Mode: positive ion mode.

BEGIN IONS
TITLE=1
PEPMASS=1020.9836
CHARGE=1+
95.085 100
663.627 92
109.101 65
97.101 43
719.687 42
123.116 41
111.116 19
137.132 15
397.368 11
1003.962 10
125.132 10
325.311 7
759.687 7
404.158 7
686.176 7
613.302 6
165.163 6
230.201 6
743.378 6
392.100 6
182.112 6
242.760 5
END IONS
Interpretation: Level 3: TG 62:0 | C65H126O6 | [M+NH4]+. Observed at 4552 s.
Peaks: 95.085 = C7H11+ | 97.101 = C7H13+ | 109.101 = C8H13+ | 111.116 = C8H15+ | 123.116 = C9H15+ | 125.132 = C9H17+ | 137.132 = C10H17+ | 165.163 = C12H21+ | 397.368 = C25H49O3+ | 663.627 = C43H83O4+ | 719.687 = C47H91O4+ | 1003.962 = C65H127O6+ (loss of NH3)

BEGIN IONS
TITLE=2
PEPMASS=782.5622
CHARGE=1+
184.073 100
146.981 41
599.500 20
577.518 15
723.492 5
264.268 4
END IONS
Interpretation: Composition C42H82NNaO8P+; not identified further. Observed at 4770 s.
Peaks: 146.981 = C2H5NaO4P+ | 264.268 = C18H34N+ | 723.492 = C39H73NaO8P+ (loss of C3H9N)

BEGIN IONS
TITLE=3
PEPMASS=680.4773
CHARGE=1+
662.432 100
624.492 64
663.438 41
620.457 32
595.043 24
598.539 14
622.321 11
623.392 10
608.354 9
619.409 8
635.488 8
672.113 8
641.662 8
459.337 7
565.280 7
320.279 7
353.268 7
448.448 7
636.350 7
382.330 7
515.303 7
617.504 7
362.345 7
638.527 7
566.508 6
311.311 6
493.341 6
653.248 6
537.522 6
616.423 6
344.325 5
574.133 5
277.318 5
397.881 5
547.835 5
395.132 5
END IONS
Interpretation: Unassigned. Observed at 4865 s.

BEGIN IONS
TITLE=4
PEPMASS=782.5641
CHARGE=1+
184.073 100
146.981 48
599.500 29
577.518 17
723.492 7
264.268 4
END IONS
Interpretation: Composition C42H82NNaO8P+; not identified further. Likely class: Glycerophospholipids. Observed at 4905 s.
Peaks: 146.981 = C2H5NaO4P+ | 723.492 = C39H73NaO8P+ (loss of C3H9N)

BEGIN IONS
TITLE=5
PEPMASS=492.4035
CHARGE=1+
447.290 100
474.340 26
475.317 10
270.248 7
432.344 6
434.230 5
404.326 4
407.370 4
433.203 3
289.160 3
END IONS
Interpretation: Not annotated. Observed at 4927 s.

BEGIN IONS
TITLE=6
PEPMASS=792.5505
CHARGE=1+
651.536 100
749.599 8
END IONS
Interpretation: Level 3: PE 40:6 | C45H78NO8P | [M+H]+. Observed at 4995 s.
Peaks: 651.536 = C43H71O4+

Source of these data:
Species: Mus musculus
Instrument: LTQ Orbitrap Velos
Material: brain cortex
Strain: C57BL/6J
Extract: MPLEx chloroform/methanol, lipid phase
Treatment: mock (PBS)
Method: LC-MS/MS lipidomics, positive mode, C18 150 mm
Time: 1 days
Title: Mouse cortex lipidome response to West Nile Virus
